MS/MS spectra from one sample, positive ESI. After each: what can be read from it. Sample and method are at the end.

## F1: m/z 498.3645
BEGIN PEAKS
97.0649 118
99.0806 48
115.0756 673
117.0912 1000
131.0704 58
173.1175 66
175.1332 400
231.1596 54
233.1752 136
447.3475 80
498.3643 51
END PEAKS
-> Likely formula C24H48O9 ([M+NH4]+, ion C24H52NO9+). (p = 0.91). Observed at 4.0 min.
Fragment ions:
  97.0649: C6H9O+
  99.0806: C6H11O+
  115.0756: C6H11O2+
  117.0912: C6H13O2+
  131.0704: C6H11O3+
  173.1175: C9H17O3+
  175.1332: C9H19O3+
  231.1596: C12H23O4+
  233.1752: C12H25O4+
  498.3643: C24H52NO9+ (precursor)

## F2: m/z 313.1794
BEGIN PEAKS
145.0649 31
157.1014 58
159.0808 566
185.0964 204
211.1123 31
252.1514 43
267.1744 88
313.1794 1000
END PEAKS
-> Composition C20H25O3+; not identified further. (p = 1.00). Observed at 4.0 min.
Fragment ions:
  145.0649: C10H9O+
  157.1014: C12H13+
  159.0808: C11H11O+
  185.0964: C13H13O+
  211.1123: C15H15O+
  267.1744: C19H23O+
  313.1794: C20H25O3+ (precursor)

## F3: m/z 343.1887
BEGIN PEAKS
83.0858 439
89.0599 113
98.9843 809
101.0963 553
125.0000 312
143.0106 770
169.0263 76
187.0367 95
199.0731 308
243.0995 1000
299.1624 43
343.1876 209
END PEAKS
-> Likely formula C14H31O7P ([M+H]+, ion C14H32O7P+). (p = 0.99). Observed at 4.1 min.
Possible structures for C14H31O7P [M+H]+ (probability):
  59% bis(2-butoxyethyl) 2-hydroxyethyl phosphate, CCCCOCCOP(=O)(OCCO)OCCOCCCC
  5% CCCCOCCOCCOP(=O)(O)OCCOCCCC (in silico)
  36% other
Fragment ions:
  83.0858: C6H11+
  89.0599: C4H9O2+
  98.9843: H4O4P+
  101.0963: C6H13O+
  125.0000: C2H6O4P+
  143.0106: C2H8O5P+
  169.0263: C4H10O5P+
  187.0367: C4H12O6P+
  199.0731: C6H16O5P+
  243.0995: C8H20O6P+
  299.1624: C12H28O6P+
  343.1876: C14H32O7P+ (precursor)

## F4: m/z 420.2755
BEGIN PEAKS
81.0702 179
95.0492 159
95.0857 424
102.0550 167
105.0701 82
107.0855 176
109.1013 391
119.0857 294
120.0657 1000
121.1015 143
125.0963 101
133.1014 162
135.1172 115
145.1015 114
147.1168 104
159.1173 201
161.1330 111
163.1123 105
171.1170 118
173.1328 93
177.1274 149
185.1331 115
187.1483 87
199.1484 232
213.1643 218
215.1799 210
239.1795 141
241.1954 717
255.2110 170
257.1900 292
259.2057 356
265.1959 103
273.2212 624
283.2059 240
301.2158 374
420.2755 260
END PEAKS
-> Likely formula C24H37NO5 ([M+H]+, ion C24H38NO5+). (p = 0.72). Observed at 4.1 min.
Fragment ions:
  81.0702: C6H9+
  95.0492: C6H7O+
  95.0857: C7H11+
  102.0550: C4H8NO2+
  105.0701: C8H9+
  107.0855: C8H11+
  109.1013: C8H13+
  119.0857: C9H11+
  120.0657: C4H10NO3+
  121.1015: C9H13+
  125.0963: C8H13O+
  133.1014: C10H13+
  135.1172: C10H15+
  145.1015: C11H13+
  147.1168: C11H15+
  159.1173: C12H15+
  161.1330: C12H17+
  163.1123: C11H15O+
  171.1170: C13H15+
  173.1328: C13H17+
  177.1274: C12H17O+
  185.1331: C14H17+
  187.1483: C14H19+
  199.1484: C15H19+
  213.1643: C16H21+
  215.1799: C16H23+
  239.1795: C18H23+
  241.1954: C18H25+
  255.2110: C19H27+
  257.1900: C18H25O+
  259.2057: C18H27O+
  273.2212: C19H29O+
  283.2059: C20H27O+
  301.2158: C20H29O2+
  420.2755: C24H38NO5+ (precursor)

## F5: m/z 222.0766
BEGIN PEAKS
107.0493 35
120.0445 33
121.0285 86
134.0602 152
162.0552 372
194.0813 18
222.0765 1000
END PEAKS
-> Likely formula C11H11NO4 ([M+H]+, ion C11H12NO4+). (p = 0.97). Observed at 4.1 min.
Possible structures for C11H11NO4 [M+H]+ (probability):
  21% methyl-2-(2'-hydroxyphenyl)-2-oxazoline-, COC(=O)C1COC(c2ccccc2O)=N1
  11% COC(=O)C1COC(c2ccc(O)cc2)=N1
  68% other
Fragment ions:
  107.0493: C7H7O+
  120.0445: C7H6NO+
  121.0285: C7H5O2+
  134.0602: C8H8NO+
  162.0552: C9H8NO2+
  194.0813: C10H12NO3+
  222.0765: C11H12NO4+ (precursor)

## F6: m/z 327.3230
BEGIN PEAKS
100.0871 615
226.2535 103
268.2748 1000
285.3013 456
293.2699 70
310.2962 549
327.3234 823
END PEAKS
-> Likely formula C17H38N6 ([M+H]+, ion C17H39N6+). (p = 0.99). Observed at 4.1 min.
Possible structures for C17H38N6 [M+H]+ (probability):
  9% 1-[3-(diaminomethylideneamino)propyl]-1-dodecylguanidine, CCCCCCCCCCCCN(CCCN=C(N)N)C(=N)N
  4% N=C(N)NCCCCCCCCCCCCCCCN=C(N)N (in silico)
  87% other
Fragment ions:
  100.0871: C4H10N3+
  268.2748: C16H34N3+
  285.3013: C16H37N4+
  310.2962: C17H36N5+
  327.3234: C17H39N6+ (precursor)

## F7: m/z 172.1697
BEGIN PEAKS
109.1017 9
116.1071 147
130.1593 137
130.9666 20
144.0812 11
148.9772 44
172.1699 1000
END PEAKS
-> Likely formula C10H21NO ([M+H]+, ion C10H22NO+). (p = 0.97). Observed at 4.1 min.
Possible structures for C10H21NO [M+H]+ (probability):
  17% N,N-Dibutylacetamide, CCCCN(CCCC)C(C)=O
  83% other
Fragment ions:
  109.1017: C8H13+
  116.1071: C6H14NO+
  130.1593: C8H20N+
  172.1699: C10H22NO+ (precursor)

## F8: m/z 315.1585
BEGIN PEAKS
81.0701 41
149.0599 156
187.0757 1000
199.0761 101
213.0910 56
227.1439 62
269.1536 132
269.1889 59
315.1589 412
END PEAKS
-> Composition C19H23O4+; not identified further. (p = 1.00). Observed at 4.2 min.
Fragment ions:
  81.0701: C6H9+
  149.0599: C9H9O2+
  187.0757: C12H11O2+
  199.0761: C13H11O2+
  213.0910: C14H13O2+
  227.1439: C16H19O+
  269.1536: C18H21O2+
  315.1589: C19H23O4+ (precursor)

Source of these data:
Sample origin: Amycolatopsis
Mass spectrometer: Q-Exactive
Study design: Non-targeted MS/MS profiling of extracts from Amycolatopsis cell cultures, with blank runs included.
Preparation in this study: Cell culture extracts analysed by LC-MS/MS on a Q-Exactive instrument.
Method: Q-Exactive LC-MS/MS
Material: cell culture extract
Project: Amycolatopsis Extracts
